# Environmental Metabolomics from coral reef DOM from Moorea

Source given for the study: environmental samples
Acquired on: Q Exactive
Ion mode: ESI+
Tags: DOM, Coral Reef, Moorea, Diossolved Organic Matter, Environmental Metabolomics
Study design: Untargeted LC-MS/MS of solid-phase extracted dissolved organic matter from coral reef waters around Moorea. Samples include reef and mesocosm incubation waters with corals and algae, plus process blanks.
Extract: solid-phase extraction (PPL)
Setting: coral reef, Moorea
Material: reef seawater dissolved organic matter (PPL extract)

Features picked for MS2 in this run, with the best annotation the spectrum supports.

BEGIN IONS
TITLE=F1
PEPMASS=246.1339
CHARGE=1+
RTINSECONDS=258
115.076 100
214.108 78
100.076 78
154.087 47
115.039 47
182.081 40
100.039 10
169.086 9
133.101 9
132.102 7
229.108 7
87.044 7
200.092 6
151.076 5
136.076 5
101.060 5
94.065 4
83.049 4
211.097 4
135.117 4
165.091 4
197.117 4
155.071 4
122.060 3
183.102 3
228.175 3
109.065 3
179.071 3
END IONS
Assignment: Ion C11H20NO5+, likely [M+H]+ of C11H19NO5; structure open. Estimated probability 0.92.

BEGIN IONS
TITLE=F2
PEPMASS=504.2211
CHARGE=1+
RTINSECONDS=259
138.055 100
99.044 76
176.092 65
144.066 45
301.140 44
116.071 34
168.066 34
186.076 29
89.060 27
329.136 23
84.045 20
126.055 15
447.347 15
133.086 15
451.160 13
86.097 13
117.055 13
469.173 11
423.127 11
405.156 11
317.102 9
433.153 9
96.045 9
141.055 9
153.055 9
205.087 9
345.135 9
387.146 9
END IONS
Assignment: Composition C21H34N3O11+; not identified further. Estimated probability 0.97.

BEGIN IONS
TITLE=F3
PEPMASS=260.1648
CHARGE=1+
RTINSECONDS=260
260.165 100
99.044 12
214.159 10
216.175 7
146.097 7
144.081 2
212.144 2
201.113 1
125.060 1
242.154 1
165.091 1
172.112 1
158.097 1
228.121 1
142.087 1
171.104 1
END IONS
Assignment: Composition C16H22NO2+; not identified further. Estimated probability 0.99.

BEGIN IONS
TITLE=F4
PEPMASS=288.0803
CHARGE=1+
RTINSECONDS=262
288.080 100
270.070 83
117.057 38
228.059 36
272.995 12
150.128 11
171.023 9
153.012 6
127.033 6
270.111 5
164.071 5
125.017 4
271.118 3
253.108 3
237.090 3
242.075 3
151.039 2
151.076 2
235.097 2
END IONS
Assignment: Ion C14H14N3O2S+, likely [M+H]+ of C14H13N3O2S; structure open. Estimated probability 0.98.

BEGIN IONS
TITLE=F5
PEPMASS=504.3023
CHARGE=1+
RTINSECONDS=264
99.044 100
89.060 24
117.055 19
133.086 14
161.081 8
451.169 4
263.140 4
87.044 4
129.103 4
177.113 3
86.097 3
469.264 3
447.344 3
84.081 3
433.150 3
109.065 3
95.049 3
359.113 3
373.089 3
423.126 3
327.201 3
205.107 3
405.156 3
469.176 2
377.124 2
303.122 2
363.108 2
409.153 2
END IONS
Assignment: Ion C21H46NO12+, likely [M+NH4]+ of C21H42O12; structure open. Estimated probability 0.90.
Chance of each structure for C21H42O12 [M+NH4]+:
- 0.26 O=C(O)CCOCCOCCOCCOCCOCCOCCOCCOCCOCCO
- 0.07 O=C(CCOCCOCCOCCOCCOCCOCCOCCOCCO)OCCO (in silico)
- 0.67 not listed

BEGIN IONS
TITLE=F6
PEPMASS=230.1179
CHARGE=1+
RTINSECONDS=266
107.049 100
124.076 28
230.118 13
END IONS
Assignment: Composition C14H16NO2+; not identified further. Estimated probability 1.00.

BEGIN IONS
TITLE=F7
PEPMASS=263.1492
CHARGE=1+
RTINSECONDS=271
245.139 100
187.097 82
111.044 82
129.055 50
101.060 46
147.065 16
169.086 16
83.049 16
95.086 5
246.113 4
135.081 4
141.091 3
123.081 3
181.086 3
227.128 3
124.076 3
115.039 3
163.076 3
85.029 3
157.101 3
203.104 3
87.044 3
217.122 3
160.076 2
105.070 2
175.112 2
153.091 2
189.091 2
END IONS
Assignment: Ion C12H23O6+, likely [M+H]+ of C12H22O6; structure open. Estimated probability 0.99.

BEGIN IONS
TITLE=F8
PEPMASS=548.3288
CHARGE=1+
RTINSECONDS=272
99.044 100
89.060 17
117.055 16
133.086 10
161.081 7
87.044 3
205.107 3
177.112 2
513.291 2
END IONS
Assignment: Ion C23H50NO13+, likely [M+NH4]+ of C23H46O13; structure open. Estimated probability 0.96.
Chance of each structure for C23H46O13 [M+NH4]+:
- 0.13 O=C(O)CCOCCOCCOCCOCCOCCOCCOCCOCCOCCOCCO
- 0.08 O=C(CCOCCOCCOCCOCCOCCOCCOCCOCCOCCO)OCCO (in silico)
- 0.79 not listed

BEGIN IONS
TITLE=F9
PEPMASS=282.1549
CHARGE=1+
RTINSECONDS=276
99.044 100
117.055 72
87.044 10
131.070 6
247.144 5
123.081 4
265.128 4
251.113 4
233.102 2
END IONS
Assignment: Ion C11H24NO7+, likely [M+NH4]+ of C11H20O7; structure open. Estimated probability 0.79.

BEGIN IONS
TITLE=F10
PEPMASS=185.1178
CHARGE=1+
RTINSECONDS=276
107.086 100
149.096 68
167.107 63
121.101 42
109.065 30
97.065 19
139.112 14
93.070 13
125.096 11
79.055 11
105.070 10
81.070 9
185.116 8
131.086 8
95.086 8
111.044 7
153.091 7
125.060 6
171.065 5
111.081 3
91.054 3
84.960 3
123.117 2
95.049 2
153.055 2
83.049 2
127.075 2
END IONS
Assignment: Level 3: related to the [M+H]+ ion of Loliolide, CC1(C)CC(O)CC2(C)OC(=O)C=C12, with -C (-12.0000 Da). 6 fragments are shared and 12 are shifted. Ion C10H17O3+, neutral C10H16O3. Treat the relationship as a lead only.

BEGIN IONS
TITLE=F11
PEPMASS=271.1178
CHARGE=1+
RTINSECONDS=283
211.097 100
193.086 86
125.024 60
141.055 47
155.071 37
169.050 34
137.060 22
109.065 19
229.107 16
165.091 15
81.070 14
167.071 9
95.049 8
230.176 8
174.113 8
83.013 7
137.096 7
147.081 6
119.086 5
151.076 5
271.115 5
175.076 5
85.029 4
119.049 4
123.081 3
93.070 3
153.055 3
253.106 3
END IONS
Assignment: Ion C13H19O6+, likely [M+H]+ of C13H18O6; structure open. Estimated probability 0.99.
Chance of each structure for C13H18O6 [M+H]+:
- 0.12 CC(=O)OC(C)CC(O)Cc1cc(O)c(C)c(=O)o1 (in silico)
- 0.88 not listed

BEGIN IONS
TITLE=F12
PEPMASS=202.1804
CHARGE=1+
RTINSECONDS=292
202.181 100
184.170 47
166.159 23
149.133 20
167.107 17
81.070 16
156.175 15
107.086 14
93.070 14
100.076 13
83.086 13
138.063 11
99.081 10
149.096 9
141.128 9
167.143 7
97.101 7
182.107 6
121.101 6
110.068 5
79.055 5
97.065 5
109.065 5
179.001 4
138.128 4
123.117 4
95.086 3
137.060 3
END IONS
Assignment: Ion C11H24NO2+, likely [M+H]+ of C11H23NO2; structure open. Estimated probability 0.88.

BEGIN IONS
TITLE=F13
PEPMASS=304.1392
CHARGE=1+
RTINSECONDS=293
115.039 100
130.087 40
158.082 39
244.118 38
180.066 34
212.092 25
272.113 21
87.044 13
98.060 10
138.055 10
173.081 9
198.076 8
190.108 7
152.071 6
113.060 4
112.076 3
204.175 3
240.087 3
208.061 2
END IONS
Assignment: Ion C13H22NO7+, likely [M+H]+ of C13H21NO7; structure open. Estimated probability 0.98.

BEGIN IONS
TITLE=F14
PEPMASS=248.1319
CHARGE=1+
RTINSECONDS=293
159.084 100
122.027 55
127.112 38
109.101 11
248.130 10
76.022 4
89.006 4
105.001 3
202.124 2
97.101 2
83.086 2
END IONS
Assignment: Composition C11H22NO3S+; not identified further. Estimated probability 1.00.

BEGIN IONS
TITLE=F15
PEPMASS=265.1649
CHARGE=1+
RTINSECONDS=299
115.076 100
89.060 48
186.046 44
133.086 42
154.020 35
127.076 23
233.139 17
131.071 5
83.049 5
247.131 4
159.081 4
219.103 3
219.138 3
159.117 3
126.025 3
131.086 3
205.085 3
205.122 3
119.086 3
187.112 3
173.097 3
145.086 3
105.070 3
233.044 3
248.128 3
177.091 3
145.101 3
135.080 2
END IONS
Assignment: Composition C12H25O6+; not identified further. Estimated probability 1.00.

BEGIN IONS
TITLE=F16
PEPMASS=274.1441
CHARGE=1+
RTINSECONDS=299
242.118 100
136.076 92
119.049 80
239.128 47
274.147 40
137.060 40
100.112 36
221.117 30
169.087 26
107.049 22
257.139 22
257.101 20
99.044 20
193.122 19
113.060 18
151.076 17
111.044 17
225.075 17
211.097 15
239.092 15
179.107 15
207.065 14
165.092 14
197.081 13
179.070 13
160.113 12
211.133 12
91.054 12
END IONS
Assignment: Ion C16H20NO3+, likely [M+H]+ of C16H19NO3; structure open. Estimated probability 0.91.

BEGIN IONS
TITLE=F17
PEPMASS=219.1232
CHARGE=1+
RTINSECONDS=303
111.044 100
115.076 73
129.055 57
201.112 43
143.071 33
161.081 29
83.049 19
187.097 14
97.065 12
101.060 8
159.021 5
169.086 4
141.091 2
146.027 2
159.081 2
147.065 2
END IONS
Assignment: Ion C10H19O5+, likely [M+H]+ of C10H18O5; structure open. Estimated probability 0.99.
Chance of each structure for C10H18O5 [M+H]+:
- 0.13 6-O-(3-hydroxypropyl) 1-O-methyl hexanedioate, COC(=O)CCCCC(=O)OCCCO
- 0.10 7-(3-hydroxypropoxy)-7-oxoheptanoic acid, O=C(O)CCCCCC(=O)OCCCO (in silico)
- 0.04 7-(2-methoxyethoxy)-7-oxoheptanoic acid, COCCOC(=O)CCCCCC(=O)O
- 0.73 not listed

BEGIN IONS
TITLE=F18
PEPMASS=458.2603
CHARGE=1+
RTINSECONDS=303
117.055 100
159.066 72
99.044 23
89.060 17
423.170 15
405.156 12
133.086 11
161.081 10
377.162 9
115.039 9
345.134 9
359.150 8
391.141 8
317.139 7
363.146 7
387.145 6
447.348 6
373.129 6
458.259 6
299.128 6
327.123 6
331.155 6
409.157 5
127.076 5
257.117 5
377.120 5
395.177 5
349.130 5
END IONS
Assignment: Ion C19H40NO11+, likely [M+NH4]+ of C19H36O11; structure open. Estimated probability 0.99.
Chance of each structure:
- 0.05 COC(=O)CCOCCOCCOCCOCCOCCOCCOCC(=O)OC as [M+NH4]+
- 0.04 COC(=O)COCCOCCOCCOCCOCCOCCOCCOC(C)=O as [M+NH4]+
- 0.03 NOCCOCCOCCOCCOCCOCCOCCOCCOCCC(=O)O as [M+H]+
- 0.88 not listed

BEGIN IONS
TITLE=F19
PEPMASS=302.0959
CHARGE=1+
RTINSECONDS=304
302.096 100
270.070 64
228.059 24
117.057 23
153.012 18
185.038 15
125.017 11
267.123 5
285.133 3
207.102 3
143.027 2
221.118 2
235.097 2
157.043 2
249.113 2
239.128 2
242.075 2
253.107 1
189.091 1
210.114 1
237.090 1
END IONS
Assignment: Ion C15H16N3O2S+, likely [M+H]+ of C15H15N3O2S; structure open. Estimated probability 0.95.

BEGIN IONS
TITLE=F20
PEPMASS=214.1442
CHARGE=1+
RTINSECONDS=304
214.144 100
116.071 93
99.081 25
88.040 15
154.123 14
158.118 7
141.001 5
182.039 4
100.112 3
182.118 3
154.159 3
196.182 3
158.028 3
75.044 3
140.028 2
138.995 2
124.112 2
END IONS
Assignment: Composition C11H20NO3+; not identified further. Estimated probability 1.00.

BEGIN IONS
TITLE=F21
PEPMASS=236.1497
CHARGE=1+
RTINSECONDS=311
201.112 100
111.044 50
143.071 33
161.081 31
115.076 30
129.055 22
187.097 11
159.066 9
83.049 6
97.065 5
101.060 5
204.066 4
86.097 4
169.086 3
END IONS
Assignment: Composition C10H22NO5+; not identified further. Estimated probability 1.00.

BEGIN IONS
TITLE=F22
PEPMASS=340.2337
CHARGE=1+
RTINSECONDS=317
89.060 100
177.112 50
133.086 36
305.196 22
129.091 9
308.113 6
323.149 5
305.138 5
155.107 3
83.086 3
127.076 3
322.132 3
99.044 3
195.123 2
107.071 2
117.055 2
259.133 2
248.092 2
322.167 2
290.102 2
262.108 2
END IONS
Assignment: Ion C15H34NO7+, likely [M+NH4]+ of C15H30O7; structure open. Estimated probability 0.96.
